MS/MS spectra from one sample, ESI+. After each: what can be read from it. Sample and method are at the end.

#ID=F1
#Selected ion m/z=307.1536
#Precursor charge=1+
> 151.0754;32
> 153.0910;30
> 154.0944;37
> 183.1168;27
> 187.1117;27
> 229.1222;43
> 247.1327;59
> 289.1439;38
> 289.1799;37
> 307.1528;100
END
The ion is C17H23O5+. Observed at 7.2 min.
Peaks:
151.0754 C9H11O2+
153.0910 C9H13O2+
183.1168 C14H15+
187.1117 C13H15O+
229.1222 C15H17O2+ loss of C2H6O3
247.1327 C15H19O3+ loss of C2H4O2
289.1439 C17H21O4+ loss of H2O
307.1528 precursor
Structure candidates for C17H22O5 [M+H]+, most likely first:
Tenulin, CC1CC2OC(=O)C3(C)C2C(OC3(C)O)C2(C)C(=O)C=CC12, p=0.12
not listed, p=0.88

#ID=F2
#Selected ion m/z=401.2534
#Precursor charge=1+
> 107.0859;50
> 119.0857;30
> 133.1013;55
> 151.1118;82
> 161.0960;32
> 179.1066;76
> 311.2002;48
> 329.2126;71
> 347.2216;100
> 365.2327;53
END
Ion C21H37O7+, likely [M+H]+ of C21H36O7; structure open. Observed at 6.6 min.
Peaks:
107.0859 C8H11+
119.0857 C9H11+
151.1118 C10H15O+
161.0960 C11H13O+
179.1066 C11H15O2+
311.2002 C21H27O2+ loss of H10O5
347.2216 C21H31O4+ loss of 3 H2O
365.2327 C21H33O5+ loss of 2 H2O

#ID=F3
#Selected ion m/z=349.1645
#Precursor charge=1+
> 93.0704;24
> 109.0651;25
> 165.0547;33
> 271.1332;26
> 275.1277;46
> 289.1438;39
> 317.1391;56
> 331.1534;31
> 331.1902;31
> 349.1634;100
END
The ion is C19H25O6+. Observed at 7.2 min.
Peaks:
93.0704 C7H9+
109.0651 C7H9O+
165.0547 C9H9O3+
271.1332 C17H19O3+ loss of C2H6O3
275.1277 C16H19O4+ loss of C3H6O2
289.1438 C17H21O4+ loss of C2H4O2
317.1391 C18H21O5+ loss of CH4O
331.1534 C19H23O5+ loss of H2O
349.1634 precursor
Structure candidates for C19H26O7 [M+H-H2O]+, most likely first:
Diacetoxyscirpenol, CC(=O)OCC12CCC(C)=CC1OC1C(O)C(OC(C)=O)C2(C)C12CO2, p=0.12
not listed, p=0.88

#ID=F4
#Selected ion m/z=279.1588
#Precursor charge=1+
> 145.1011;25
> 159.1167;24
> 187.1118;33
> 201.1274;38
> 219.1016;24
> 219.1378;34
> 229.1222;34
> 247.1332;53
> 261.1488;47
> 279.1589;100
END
Ion C16H23O4+, likely [M+H]+ of C16H22O4; structure open. Observed at 7.0 min.
Peaks:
159.1167 C12H15+
187.1118 C13H15O+ loss of C3H8O3
201.1274 C14H17O+ loss of C2H6O3
219.1016 C13H15O3+ loss of C3H8O
219.1378 C14H19O2+ loss of C2H4O2
229.1222 C15H17O2+ loss of CH6O2
247.1332 C15H19O3+ loss of CH4O
261.1488 C16H21O3+ loss of H2O
279.1589 precursor

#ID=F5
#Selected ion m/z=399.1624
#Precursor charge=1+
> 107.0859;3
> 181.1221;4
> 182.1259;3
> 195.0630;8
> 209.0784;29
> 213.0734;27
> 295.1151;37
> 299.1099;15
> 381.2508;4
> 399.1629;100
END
Ion C17H28NaO9+, likely [M+Na]+ of C17H28O9; structure open. Class: Carboxylic acids and derivatives. Observed at 7.4 min.
Peaks:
107.0859 C8H11+
181.1221 C11H17O2+
195.0630 C8H12NaO4+
209.0784 C9H14NaO4+
213.0734 C8H14NaO5+
295.1151 C13H20NaO6+
299.1099 C12H20NaO7+
399.1629 precursor
Structure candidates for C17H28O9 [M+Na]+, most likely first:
COC(=O)CC(C)OC(=O)CC(C)OC(=O)CC(C)OC(=O)CC(C)O (in silico), p=0.15
not listed, p=0.85

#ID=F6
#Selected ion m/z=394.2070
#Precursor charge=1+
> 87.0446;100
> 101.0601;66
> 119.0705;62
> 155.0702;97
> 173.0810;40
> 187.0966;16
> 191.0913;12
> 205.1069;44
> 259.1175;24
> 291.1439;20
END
Ion C17H32NO9+, likely [M+NH4]+ of C17H28O9; structure open. Class: Carboxylic acids and derivatives. Observed at 7.4 min.
Peaks:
87.0446 C4H7O2+
101.0601 C5H9O2+
119.0705 C5H11O3+
155.0702 C8H11O3+
173.0810 C8H13O4+
187.0966 C9H15O4+
191.0913 C8H15O5+
205.1069 C9H17O5+
259.1175 C12H19O6+
291.1439 C13H23O7+

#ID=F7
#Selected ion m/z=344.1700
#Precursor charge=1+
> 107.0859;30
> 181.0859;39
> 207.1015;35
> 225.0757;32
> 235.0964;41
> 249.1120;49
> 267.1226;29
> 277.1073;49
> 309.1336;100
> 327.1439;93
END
Ion C16H26NO7+, likely [M+NH4]+ of C16H22O7; structure open. Observed at 6.7 min.
Peaks:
107.0859 C8H11+
181.0859 C10H13O3+
207.1015 C12H15O3+
225.0757 C11H13O5+
235.0964 C13H15O4+
249.1120 C14H17O4+ loss of C2H9NO3
267.1226 C14H19O5+ loss of C2H7NO2
277.1073 C15H17O5+ loss of CH9NO2
309.1336 C16H21O6+ loss of H2O + NH3
327.1439 C16H23O7+ loss of NH3

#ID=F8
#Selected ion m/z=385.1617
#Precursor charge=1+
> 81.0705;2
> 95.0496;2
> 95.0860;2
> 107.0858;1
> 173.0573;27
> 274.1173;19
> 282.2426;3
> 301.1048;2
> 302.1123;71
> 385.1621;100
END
Ion C20H26NaO6+, likely [M+Na]+ of C20H26O6; structure open. Observed at 6.9 min.
Peaks:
173.0573 C9H10NaO2+
274.1173 C14H19NaO4+•
302.1123 C15H19NaO5+•
385.1621 precursor

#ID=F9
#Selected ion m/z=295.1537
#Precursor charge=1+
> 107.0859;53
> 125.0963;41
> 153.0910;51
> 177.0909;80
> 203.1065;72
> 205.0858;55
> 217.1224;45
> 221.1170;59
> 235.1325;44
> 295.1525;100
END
The ion is C16H23O5+. Observed at 7.2 min.
Peaks:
107.0859 C8H11+
125.0963 C8H13O+
153.0910 C9H13O2+
177.0909 C11H13O2+
203.1065 C13H15O2+ loss of C3H8O3
205.0858 C12H13O3+ loss of C4H10O2
217.1224 C14H17O2+ loss of C2H6O3
221.1170 C13H17O3+ loss of C3H6O2
235.1325 C14H19O3+ loss of C2H4O2
295.1525 precursor

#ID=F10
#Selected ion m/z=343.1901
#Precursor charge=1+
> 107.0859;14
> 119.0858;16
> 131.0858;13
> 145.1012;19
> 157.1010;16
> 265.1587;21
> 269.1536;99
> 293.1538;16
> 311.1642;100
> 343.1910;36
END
The ion is C21H27O4+. Observed at 7.1 min.
Peaks:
107.0859 C8H11+
119.0858 C9H11+
157.1010 C12H13+
265.1587 C19H21O+ loss of C2H6O3
269.1536 C18H21O2+ loss of C3H6O2
293.1538 C20H21O2+ loss of CH6O2
311.1642 C20H23O3+ loss of CH4O
343.1910 precursor

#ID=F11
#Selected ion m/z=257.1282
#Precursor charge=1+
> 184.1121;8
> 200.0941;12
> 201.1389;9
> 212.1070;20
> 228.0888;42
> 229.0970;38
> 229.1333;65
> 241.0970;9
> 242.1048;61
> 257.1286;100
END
The ion is C15H17N2O2+. Observed at 7.2 min.
Peaks:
184.1121 C13H14N+ loss of C2H3NO2
200.0941 C12H12N2O+•
201.1389 C13H17N2+ loss of C2O2
212.1070 C14H14NO+ loss of CH3NO
228.0888 C13H12N2O2+•
229.0970 C13H13N2O2+ loss of C2H4
229.1333 C14H17N2O+ loss of CO
241.0970 C14H13N2O2+ loss of CH4
242.1048 C14H14N2O2+•
257.1286 precursor

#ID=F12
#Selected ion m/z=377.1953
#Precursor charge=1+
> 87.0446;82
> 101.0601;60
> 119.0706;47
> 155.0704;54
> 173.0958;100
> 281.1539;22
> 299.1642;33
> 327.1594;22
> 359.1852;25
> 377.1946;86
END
Ion formula probably C21H29O6+. Observed at 7.4 min.
Peaks:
87.0446 C4H7O2+
101.0601 C5H9O2+
119.0706 C5H11O3+
155.0704 C8H11O3+
173.0958 C12H13O+
281.1539 C19H21O2+ loss of C2H8O4
299.1642 C19H23O3+ loss of C2H6O3
327.1594 C20H23O4+ loss of CH6O2
359.1852 C21H27O5+ loss of H2O
377.1946 precursor

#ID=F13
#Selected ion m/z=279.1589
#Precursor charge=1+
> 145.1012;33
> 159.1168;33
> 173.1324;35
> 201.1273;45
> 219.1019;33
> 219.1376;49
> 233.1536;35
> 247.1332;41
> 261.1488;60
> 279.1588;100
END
The ion is C16H23O4+. Observed at 7.4 min.
Peaks:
159.1168 C12H15+
173.1324 C13H17+
201.1273 C14H17O+ loss of C2H6O3
219.1019 C13H15O3+ loss of C3H8O
219.1376 C14H19O2+ loss of C2H4O2
233.1536 C15H21O2+ loss of CH2O2
247.1332 C15H19O3+ loss of CH4O
261.1488 C16H21O3+ loss of H2O
279.1588 precursor

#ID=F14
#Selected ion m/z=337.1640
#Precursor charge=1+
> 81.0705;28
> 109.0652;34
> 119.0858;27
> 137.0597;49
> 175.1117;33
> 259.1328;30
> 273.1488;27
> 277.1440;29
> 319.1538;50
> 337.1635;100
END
The ion is C18H25O6+. Observed at 6.5 min.
Peaks:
81.0705 C6H9+
109.0652 C7H9O+
119.0858 C9H11+
137.0597 C8H9O2+
175.1117 C12H15O+
259.1328 C16H19O3+ loss of C2H6O3
273.1488 C17H21O3+ loss of CH2O2 + H2O
277.1440 C16H21O4+ loss of C2H4O2
319.1538 C18H23O5+ loss of H2O
337.1635 precursor

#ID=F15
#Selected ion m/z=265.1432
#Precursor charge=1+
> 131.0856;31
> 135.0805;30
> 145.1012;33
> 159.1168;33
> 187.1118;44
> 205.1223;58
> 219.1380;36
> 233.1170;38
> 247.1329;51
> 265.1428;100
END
The ion is C15H21O4+. Observed at 7.3 min.
Peaks:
159.1168 C12H15+
187.1118 C13H15O+ loss of C2H6O3
205.1223 C13H17O2+ loss of C2H4O2
219.1380 C14H19O2+ loss of CH2O2
233.1170 C14H17O3+ loss of CH4O
247.1329 C15H19O3+ loss of H2O
265.1428 precursor

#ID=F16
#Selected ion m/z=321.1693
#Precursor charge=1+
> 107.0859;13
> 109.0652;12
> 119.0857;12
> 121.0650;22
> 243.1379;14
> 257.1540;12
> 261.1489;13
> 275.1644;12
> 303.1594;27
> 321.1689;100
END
Level 4: C18H25O5+. Observed at 6.8 min.
Peaks:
107.0859 C8H11+
109.0652 C7H9O+
119.0857 C9H11+
121.0650 C8H9O+
243.1379 C16H19O2+ loss of C2H6O3
257.1540 C17H21O2+ loss of CH2O2 + H2O
261.1489 C16H21O3+ loss of C2H4O2
275.1644 C17H23O3+ loss of CH2O2
303.1594 C18H23O4+ loss of H2O
321.1689 precursor

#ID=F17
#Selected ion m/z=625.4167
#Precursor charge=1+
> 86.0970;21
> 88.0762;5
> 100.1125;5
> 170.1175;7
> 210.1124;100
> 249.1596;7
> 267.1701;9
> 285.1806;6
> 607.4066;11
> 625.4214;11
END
Ion C32H57N4O8+, likely [M+H]+ of C32H56N4O8; structure open. Observed at 6.8 min.
Peaks:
86.0970 C5H12N+
88.0762 C4H10NO+
100.1125 C6H14N+
170.1175 C9H16NO2+
210.1124 C11H16NO3+
249.1596 C14H21N2O2+
267.1701 C14H23N2O3+
285.1806 C14H25N2O4+
607.4066 C32H55N4O7+ loss of H2O
625.4214 precursor

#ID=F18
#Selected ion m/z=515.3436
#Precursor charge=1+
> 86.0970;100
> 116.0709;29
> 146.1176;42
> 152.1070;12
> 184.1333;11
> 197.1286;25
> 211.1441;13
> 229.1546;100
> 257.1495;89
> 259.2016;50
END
Ion C25H47N4O7+, likely [M+H]+ of C25H46N4O7; structure open. Class: Polypeptides. Observed at 6.9 min.
Peaks:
86.0970 C5H12N+
116.0709 C5H10NO2+
146.1176 C7H16NO2+
152.1070 C9H14NO+
184.1333 C10H18NO2+
197.1286 C10H17N2O2+
211.1441 C11H19N2O2+
229.1546 C11H21N2O3+
257.1495 C12H21N2O4+
259.2016 C13H27N2O3+

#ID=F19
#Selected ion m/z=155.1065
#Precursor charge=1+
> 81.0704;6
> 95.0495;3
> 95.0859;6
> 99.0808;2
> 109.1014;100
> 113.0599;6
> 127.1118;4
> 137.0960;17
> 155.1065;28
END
Ion C9H15O2+, likely [M+H]+ of C9H14O2; structure open. Observed at 7.0 min.
Peaks:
81.0704 C6H9+ loss of C3H6O2
95.0859 C7H11+ loss of C2H4O2
109.1014 C8H13+ loss of CH2O2
113.0599 C6H9O2+ loss of C3H6
137.0960 C9H13O+ loss of H2O
155.1065 precursor
Structure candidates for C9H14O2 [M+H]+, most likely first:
2-nonen-4-olide, CCCCCC1C=CC(=O)O1, p=0.43
2-butan-2-yl-2,3-dihydropyran-6-one, CCC(C)C1CC=CC(=O)O1, p=0.05
2-butyl-3-methyl-2H-furan-5-one, CCCCC1OC(=O)C=C1C, p=0.03
not listed, p=0.49

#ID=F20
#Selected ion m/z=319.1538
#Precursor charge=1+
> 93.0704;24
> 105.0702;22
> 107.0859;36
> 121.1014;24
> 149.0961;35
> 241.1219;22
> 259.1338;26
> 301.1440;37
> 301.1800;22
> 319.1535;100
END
The ion is C18H23O5+. Observed at 6.9 min.
Peaks:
93.0704 C7H9+
105.0702 C8H9+
107.0859 C8H11+
241.1219 C16H17O2+ loss of C2H6O3
259.1338 C16H19O3+ loss of C2H4O2
301.1440 C18H21O4+ loss of H2O
319.1535 precursor

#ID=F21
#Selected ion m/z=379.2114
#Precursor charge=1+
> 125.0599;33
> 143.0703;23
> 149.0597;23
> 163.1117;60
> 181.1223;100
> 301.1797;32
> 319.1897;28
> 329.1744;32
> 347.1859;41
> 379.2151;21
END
Level 4: C21H31O6+. Observed at 6.6 min.
Peaks:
125.0599 C7H9O2+
143.0703 C7H11O3+
149.0597 C9H9O2+
163.1117 C11H15O+
181.1223 C11H17O2+
301.1797 C19H25O3+ loss of C2H6O3
319.1897 C19H27O4+ loss of C2H4O2
329.1744 C20H25O4+ loss of CH6O2
347.1859 C20H27O5+ loss of CH4O
379.2151 precursor

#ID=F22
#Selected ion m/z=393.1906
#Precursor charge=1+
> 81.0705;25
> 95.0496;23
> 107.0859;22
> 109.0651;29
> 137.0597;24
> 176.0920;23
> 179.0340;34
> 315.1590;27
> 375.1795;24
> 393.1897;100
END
The ion is C21H29O7+. Observed at 7.3 min.
Peaks:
81.0705 C6H9+
95.0496 C6H7O+
107.0859 C8H11+
109.0651 C7H9O+
137.0597 C8H9O2+
179.0340 C9H7O4+
315.1590 C19H23O4+ loss of C2H6O3
375.1795 C21H27O6+ loss of H2O
393.1897 precursor

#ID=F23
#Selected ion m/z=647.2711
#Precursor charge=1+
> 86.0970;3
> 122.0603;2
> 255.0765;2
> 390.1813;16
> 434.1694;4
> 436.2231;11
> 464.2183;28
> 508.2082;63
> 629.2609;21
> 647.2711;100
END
Ion C34H39N4O9+, likely [M+H]+ of C34H38N4O9; structure open. Class: Tetrapyrroles and derivatives. Observed at 6.7 min.
Peaks:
86.0970 C5H12N+
390.1813 C23H24N3O3+
436.2231 C25H30N3O4+
464.2183 C26H30N3O5+
508.2082 C27H30N3O7+
629.2609 C34H37N4O8+ loss of H2O
647.2711 precursor

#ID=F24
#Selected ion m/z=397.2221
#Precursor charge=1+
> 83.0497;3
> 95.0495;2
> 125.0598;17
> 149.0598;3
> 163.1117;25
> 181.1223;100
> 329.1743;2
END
Ion formula probably C21H33O7+. Observed at 7.4 min.
Peaks:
125.0598 C7H9O2+
163.1117 C11H15O+
181.1223 C11H17O2+

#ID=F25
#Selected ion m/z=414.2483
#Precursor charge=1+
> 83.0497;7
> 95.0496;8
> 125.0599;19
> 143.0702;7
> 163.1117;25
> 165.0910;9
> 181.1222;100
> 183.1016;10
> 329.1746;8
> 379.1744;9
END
Ion C21H36NO7+, likely [M+NH4]+ of C21H32O7; structure open. Observed at 6.9 min.
Peaks:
83.0497 C5H7O+
95.0496 C6H7O+
125.0599 C7H9O2+
143.0702 C7H11O3+
163.1117 C11H15O+
165.0910 C10H13O2+
181.1222 C11H17O2+
183.1016 C10H15O3+
329.1746 C20H25O4+ loss of CH11NO3

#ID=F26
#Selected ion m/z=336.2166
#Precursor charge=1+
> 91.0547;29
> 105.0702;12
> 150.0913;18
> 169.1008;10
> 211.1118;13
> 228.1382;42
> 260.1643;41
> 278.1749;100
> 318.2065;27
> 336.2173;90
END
Ion C19H30NO4+, likely [M+H]+ of C19H29NO4; structure open. Observed at 6.6 min.
Peaks:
91.0547 C7H7+
105.0702 C8H9+
150.0913 C9H12NO+
169.1008 C13H13+
260.1643 C16H22NO2+ loss of C3H8O2
278.1749 C16H24NO3+ loss of C3H6O
318.2065 C19H28NO3+ loss of H2O
336.2173 precursor

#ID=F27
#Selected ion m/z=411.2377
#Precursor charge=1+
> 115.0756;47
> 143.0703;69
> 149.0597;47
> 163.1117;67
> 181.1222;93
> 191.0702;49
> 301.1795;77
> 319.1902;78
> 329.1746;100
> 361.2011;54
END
Ion C22H35O7+, likely [M+H]+ of C22H34O7; structure open. Observed at 6.6 min.
Peaks:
115.0756 C6H11O2+
143.0703 C7H11O3+
149.0597 C9H9O2+
163.1117 C11H15O+
181.1222 C11H17O2+
191.0702 C11H11O3+
301.1795 C19H25O3+
319.1902 C19H27O4+ loss of C3H8O3
329.1746 C20H25O4+ loss of C2H10O3
361.2011 C21H29O5+ loss of CH6O2

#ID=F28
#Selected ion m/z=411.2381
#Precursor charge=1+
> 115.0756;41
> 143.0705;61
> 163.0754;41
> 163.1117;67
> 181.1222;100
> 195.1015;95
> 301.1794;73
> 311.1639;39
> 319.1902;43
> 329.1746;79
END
Ion C22H35O7+, likely [M+H]+ of C22H34O7; structure open. Observed at 7.0 min.
Peaks:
115.0756 C6H11O2+
143.0705 C7H11O3+
163.0754 C10H11O2+
163.1117 C11H15O+
181.1222 C11H17O2+
195.1015 C11H15O3+
301.1794 C19H25O3+
311.1639 C20H23O3+
319.1902 C19H27O4+ loss of C3H8O3
329.1746 C20H25O4+ loss of C2H10O3

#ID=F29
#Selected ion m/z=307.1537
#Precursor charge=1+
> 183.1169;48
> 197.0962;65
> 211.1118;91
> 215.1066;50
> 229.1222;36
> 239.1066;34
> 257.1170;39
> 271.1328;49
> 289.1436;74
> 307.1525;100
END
The ion is C17H23O5+. Observed at 6.7 min.
Peaks:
183.1169 C14H15+
197.0962 C14H13O+
211.1118 C15H15O+ loss of C2H8O4
215.1066 C14H15O2+ loss of C3H8O3
229.1222 C15H17O2+ loss of C2H6O3
239.1066 C16H15O2+ loss of CH8O3
257.1170 C16H17O3+ loss of CH6O2
271.1328 C17H19O3+ loss of 2 H2O
289.1436 C17H21O4+ loss of H2O
307.1525 precursor

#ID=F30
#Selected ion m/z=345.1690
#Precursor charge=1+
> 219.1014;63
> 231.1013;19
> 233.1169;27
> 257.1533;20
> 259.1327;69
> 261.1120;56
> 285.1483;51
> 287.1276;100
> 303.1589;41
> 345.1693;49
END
The ion is C20H25O5+. Observed at 6.9 min.
Peaks:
219.1014 C13H15O3+
231.1013 C14H15O3+
233.1169 C14H17O3+
257.1533 C17H21O2+ loss of C3H4O3
259.1327 C16H19O3+ loss of C4H6O2
261.1120 C15H17O4+ loss of C5H8O
285.1483 C18H21O3+ loss of C2H4O2
287.1276 C17H19O4+ loss of C3H6O
303.1589 C18H23O4+ loss of C2H2O
345.1693 precursor

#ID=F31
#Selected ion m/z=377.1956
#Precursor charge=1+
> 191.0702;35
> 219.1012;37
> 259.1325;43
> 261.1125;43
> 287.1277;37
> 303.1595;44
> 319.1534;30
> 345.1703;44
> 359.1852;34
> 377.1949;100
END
The ion is C21H29O6+. Observed at 6.8 min.
Peaks:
191.0702 C11H11O3+
219.1012 C13H15O3+
259.1325 C16H19O3+
261.1125 C15H17O4+
287.1277 C17H19O4+ loss of C4H10O2
303.1595 C18H23O4+ loss of C3H6O2
319.1534 C18H23O5+ loss of C3H6O
345.1703 C20H25O5+ loss of CH4O
359.1852 C21H27O5+ loss of H2O
377.1949 precursor

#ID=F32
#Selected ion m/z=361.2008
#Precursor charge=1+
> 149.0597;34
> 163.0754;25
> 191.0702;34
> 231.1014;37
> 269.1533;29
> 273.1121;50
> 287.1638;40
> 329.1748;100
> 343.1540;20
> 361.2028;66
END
The ion is C21H29O5+. Observed at 6.6 min.
Peaks:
149.0597 C9H9O2+
163.0754 C10H11O2+
191.0702 C11H11O3+
231.1014 C14H15O3+
269.1533 C18H21O2+ loss of C3H8O3
273.1121 C16H17O4+ loss of C5H12O
287.1638 C18H23O3+ loss of C3H6O2
329.1748 C20H25O4+ loss of CH4O
361.2028 precursor

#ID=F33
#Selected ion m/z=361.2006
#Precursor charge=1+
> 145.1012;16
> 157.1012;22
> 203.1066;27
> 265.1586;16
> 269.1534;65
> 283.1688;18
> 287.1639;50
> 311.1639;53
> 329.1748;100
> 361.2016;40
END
The ion is C21H29O5+. Observed at 7.1 min.
Peaks:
157.1012 C12H13+
203.1066 C13H15O2+
265.1586 C19H21O+ loss of C2H8O4
269.1534 C18H21O2+ loss of C3H8O3
283.1688 C19H23O2+ loss of C2H6O3
287.1639 C18H23O3+ loss of C3H6O2
311.1639 C20H23O3+ loss of CH6O2
329.1748 C20H25O4+ loss of CH4O
361.2016 precursor

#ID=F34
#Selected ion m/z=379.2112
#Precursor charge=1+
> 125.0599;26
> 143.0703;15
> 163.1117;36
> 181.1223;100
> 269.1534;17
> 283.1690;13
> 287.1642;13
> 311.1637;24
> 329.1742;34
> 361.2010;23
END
The ion is C21H31O6+. Observed at 7.1 min.
Peaks:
125.0599 C7H9O2+
143.0703 C7H11O3+
163.1117 C11H15O+
181.1223 C11H17O2+
269.1534 C18H21O2+
283.1690 C19H23O2+ loss of C2H8O4
287.1642 C18H23O3+ loss of C3H8O3
311.1637 C20H23O3+ loss of CH8O3
329.1742 C20H25O4+ loss of CH6O2
361.2010 C21H29O5+ loss of H2O

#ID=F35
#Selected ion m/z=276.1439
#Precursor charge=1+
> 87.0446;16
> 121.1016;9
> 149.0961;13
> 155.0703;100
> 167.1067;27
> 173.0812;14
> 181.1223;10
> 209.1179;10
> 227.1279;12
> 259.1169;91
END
Ion C12H22NO6+, likely [M+NH4]+ of C12H18O6; structure open. Observed at 6.9 min.
Peaks:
87.0446 C4H7O2+
155.0703 C8H11O3+
167.1067 C10H15O2+
173.0812 C8H13O4+
181.1223 C11H17O2+ loss of CH5NO4
259.1169 C12H19O6+ loss of NH3

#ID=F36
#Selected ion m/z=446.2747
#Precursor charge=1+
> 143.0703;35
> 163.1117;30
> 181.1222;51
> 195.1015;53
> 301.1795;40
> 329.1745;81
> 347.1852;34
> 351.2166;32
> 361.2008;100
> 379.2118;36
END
Ion C22H40NO8+, likely [M+NH4]+ of C22H36O8; structure open. Observed at 7.0 min.
Peaks:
143.0703 C7H11O3+
163.1117 C11H15O+
181.1222 C11H17O2+
195.1015 C11H15O3+
301.1795 C19H25O3+
329.1745 C20H25O4+
347.1852 C20H27O5+ loss of C2H13NO3
351.2166 C20H31O5+ loss of C2H9NO3
361.2008 C21H29O5+ loss of CH11NO3
379.2118 C21H31O6+ loss of CH9NO2

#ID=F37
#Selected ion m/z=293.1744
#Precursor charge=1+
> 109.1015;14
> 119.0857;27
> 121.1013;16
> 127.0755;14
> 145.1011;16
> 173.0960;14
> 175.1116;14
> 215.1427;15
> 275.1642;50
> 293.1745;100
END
The ion is C17H25O4+. Observed at 7.3 min.
Peaks:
109.1015 C8H13+
119.0857 C9H11+
127.0755 C7H11O2+
173.0960 C12H13O+
175.1116 C12H15O+
215.1427 C15H19O+ loss of C2H6O3
275.1642 C17H23O3+ loss of H2O
293.1745 precursor

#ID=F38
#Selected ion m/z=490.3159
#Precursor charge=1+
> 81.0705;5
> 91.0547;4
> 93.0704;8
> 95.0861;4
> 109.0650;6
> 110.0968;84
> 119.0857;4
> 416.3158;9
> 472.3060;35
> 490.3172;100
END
The ion is C28H44NO6+. Observed at 7.2 min.
Peaks:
81.0705 C6H9+
91.0547 C7H7+
93.0704 C7H9+
95.0861 C7H11+
109.0650 C7H9O+
110.0968 C7H12N+
119.0857 C9H11+
416.3158 C26H42NO3+ loss of C2H2O3
472.3060 C28H42NO5+ loss of H2O
490.3172 precursor

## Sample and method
Source given for the study: environmental samples
MS platform: Q Exactive
This injection: extract: PPL solid-phase extraction; material: seawater dissolved organic matter
Study: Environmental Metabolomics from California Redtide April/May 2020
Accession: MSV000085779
